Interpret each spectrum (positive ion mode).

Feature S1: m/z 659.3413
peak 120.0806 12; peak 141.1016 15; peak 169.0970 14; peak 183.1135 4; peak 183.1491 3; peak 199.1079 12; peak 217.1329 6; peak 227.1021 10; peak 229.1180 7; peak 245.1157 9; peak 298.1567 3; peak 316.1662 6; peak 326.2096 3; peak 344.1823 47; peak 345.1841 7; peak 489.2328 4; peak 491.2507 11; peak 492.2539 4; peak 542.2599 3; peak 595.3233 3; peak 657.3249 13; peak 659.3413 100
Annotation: Ion C32H47N6O9+, likely [M+H]+ of C32H46N6O9; structure open. Likely class: Carboxylic acids and derivatives. tR 2.6 min.
Assigned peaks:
- 659.3413 C32H47N6O9+ (precursor)
- 595.3233 C31H43N6O6+ (loss of CH2O2 + H2O)
- 542.2599 C27H36N5O7+ (loss of C5H11NO2)
- 326.2096 C21H28NO2+
- 316.1662 C17H22N3O3+
- 217.1329 C13H17N2O+
- 199.1079 C9H15N2O3+
- 183.1491 C10H19N2O+
- 183.1135 C9H15N2O2+
- 169.0970 C8H13N2O2+
- 141.1016 C7H13N2O+
Candidates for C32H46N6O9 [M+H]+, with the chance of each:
- CC(N)C(=O)N1CCCC1C(=O)NC(Cc1ccccc1)C(=O)N1CCCC1C(=O)NC(CCC(=O)O)C(=O)NC(C(=O)O)C(C)C (in silico) (23%)
- none of these (77%)

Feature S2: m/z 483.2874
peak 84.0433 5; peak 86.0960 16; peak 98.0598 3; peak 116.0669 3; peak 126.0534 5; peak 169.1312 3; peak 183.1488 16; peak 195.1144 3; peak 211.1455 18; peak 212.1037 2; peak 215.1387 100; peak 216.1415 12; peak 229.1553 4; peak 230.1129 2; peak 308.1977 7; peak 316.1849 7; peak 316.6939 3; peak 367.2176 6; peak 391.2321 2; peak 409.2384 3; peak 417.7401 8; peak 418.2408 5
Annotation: Unknown. tR 2.6 min.

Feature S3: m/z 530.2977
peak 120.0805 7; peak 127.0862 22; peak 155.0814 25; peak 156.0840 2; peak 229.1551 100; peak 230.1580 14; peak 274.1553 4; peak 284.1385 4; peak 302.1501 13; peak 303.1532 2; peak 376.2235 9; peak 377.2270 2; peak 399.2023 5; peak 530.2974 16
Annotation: Ion C27H40N5O6+, likely [M+H]+ of C27H39N5O6; structure open. Likely class: Polypeptides. tR 2.7 min.
Assigned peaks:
- 530.2974 C27H40N5O6+ (precursor)
- 399.2023 C21H27N4O4+ (loss of C6H13NO2)
- 302.1501 C16H20N3O3+
- 274.1553 C15H20N3O2+
- 229.1551 C11H21N2O3+
- 155.0814 C7H11N2O2+
- 127.0862 C6H11N2O+
Candidates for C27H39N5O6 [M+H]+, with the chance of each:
- CCC(C)C(NC(=O)C1CCCN1C(=O)C(Cc1ccccc1)NC(=O)C1CCCN1C(=O)CN)C(=O)O (49%)
- CC(C)CC(NC(=O)C1CCCN1C(=O)C(Cc1ccccc1)NC(=O)C1CCCN1C(=O)CN)C(=O)O (21%)
- none of these (30%)

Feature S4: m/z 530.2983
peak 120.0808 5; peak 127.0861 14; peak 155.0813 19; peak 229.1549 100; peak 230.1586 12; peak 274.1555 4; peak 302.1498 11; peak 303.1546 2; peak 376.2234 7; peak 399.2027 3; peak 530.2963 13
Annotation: Ion C27H40N5O6+, likely [M+H]+ of C27H39N5O6; structure open. Likely class: Polypeptides. tR 2.7 min.
Assigned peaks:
- 530.2963 C27H40N5O6+ (precursor)
- 302.1498 C16H20N3O3+
- 229.1549 C11H21N2O3+
- 155.0813 C7H11N2O2+
- 127.0861 C6H11N2O+
Candidates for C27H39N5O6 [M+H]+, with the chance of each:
- CCC(C)C(NC(=O)C1CCCN1C(=O)C(Cc1ccccc1)NC(=O)C1CCCN1C(=O)CN)C(=O)O (49%)
- CC(C)CC(NC(=O)C1CCCN1C(=O)C(Cc1ccccc1)NC(=O)C1CCCN1C(=O)CN)C(=O)O (21%)
- none of these (30%)

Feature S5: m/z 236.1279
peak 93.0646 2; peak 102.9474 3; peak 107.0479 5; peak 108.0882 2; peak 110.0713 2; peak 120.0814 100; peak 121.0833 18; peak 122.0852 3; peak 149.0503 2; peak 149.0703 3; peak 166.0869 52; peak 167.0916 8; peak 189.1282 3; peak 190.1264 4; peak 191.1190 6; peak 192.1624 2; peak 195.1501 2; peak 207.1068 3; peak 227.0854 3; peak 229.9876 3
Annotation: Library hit: Phe-C4:0; C13H17NO3; [M+H]+; CCCC(=O)NC(Cc1ccccc1)C(=O)O. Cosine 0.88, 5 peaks. tR 2.9 min.
Assigned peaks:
- 166.0869 C9H12NO2+ (loss of C4H6O)
- 107.0479 C7H7O+ (loss of C6H11NO2)

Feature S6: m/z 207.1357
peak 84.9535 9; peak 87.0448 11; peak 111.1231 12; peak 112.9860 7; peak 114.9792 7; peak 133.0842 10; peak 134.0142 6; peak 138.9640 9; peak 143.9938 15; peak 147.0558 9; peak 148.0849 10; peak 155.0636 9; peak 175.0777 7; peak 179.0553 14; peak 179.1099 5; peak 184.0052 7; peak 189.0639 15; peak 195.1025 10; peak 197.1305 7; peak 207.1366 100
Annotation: Unknown. tR 3.1 min.

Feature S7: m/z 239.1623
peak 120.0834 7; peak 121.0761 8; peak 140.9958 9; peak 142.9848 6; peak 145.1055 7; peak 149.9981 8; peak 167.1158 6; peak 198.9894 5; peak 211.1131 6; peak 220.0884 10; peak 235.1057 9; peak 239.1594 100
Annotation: Not annotated. tR 3.3 min.

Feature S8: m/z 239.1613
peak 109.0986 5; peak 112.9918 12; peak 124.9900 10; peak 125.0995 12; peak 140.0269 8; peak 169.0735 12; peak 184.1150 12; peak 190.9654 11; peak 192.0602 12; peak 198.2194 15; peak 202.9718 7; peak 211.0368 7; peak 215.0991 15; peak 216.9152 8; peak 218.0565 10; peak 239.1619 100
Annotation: Not annotated. tR 3.3 min.

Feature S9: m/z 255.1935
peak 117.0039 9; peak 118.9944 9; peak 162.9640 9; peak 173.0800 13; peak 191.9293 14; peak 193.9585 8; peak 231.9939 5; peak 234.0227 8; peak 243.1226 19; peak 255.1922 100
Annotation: No annotation. tR 3.4 min.

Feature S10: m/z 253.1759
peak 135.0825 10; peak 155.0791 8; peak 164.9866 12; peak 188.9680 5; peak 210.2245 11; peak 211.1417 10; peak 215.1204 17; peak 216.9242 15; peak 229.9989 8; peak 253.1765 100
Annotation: Not annotated. tR 3.5 min.

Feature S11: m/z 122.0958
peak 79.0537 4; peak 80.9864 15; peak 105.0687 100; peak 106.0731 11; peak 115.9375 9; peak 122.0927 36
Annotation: Composition C8H12N+; not identified further. tR 3.5 min.
Assigned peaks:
- 105.0687 C8H9+ (loss of NH3)
- 79.0537 C6H7+ (loss of C2H5N)

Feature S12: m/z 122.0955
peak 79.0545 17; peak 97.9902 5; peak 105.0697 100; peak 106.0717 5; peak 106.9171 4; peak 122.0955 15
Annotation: Composition C8H12N+; not identified further. Likely class: Benzene and substituted derivatives. tR 3.6 min.
Assigned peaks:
- 122.0955 C8H12N+ (precursor)
- 105.0697 C8H9+ (loss of NH3)
- 79.0545 C6H7+ (loss of C2H5N)

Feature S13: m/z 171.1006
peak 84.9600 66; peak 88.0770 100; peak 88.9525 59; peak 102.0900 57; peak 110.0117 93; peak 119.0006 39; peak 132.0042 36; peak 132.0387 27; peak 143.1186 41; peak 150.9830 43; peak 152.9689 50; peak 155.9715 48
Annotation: Unassigned. tR 3.6 min.

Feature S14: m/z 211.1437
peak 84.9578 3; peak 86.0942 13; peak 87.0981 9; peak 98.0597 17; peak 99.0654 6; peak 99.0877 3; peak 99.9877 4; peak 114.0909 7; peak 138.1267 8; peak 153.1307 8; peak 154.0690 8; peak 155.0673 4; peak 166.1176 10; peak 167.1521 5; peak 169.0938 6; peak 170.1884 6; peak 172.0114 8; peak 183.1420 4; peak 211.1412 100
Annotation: Unknown. tR 3.8 min.

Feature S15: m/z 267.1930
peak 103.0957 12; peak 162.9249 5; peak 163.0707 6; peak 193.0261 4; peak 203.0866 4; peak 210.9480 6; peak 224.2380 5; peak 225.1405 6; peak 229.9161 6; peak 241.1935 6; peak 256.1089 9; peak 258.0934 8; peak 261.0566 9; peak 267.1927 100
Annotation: Not annotated. tR 3.9 min.

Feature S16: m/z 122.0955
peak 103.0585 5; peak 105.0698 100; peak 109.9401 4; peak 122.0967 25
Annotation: Composition C8H12N+; not identified further. tR 3.9 min.
Assigned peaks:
- 122.0967 C8H12N+ (precursor)
- 105.0698 C8H9+ (loss of NH3)

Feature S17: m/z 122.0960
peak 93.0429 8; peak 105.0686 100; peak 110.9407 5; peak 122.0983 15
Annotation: Composition C8H12N+; not identified further. tR 4.2 min.
Assigned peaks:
- 105.0686 C8H9+ (loss of NH3)

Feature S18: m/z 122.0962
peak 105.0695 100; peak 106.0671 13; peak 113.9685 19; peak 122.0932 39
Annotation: Composition C8H12N+; not identified further. tR 4.2 min.
Assigned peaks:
- 105.0695 C8H9+ (loss of NH3)

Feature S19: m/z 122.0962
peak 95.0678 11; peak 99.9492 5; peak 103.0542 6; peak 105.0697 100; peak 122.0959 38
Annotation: Composition C8H12N+; not identified further. tR 4.2 min.
Assigned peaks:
- 122.0959 C8H12N+ (precursor)
- 105.0697 C8H9+ (loss of NH3)

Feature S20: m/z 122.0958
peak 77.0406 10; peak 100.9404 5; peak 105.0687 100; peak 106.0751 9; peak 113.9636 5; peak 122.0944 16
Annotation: Composition C8H12N+; not identified further. Likely class: Benzene and substituted derivatives. tR 4.2 min.
Assigned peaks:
- 105.0687 C8H9+ (loss of NH3)

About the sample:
Organism listed for the study: Homo sapiens
MS platform: maXis
Setting: aerobic
Strain: Streptococcus sp. AC15
Material: culture supernatant
Method: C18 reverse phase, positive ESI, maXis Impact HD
Medium: tryptic soy broth
Extract: SPE, 100% methanol elution
Study: HMP cultures full set
Keywords: bacteria, cultures, gut
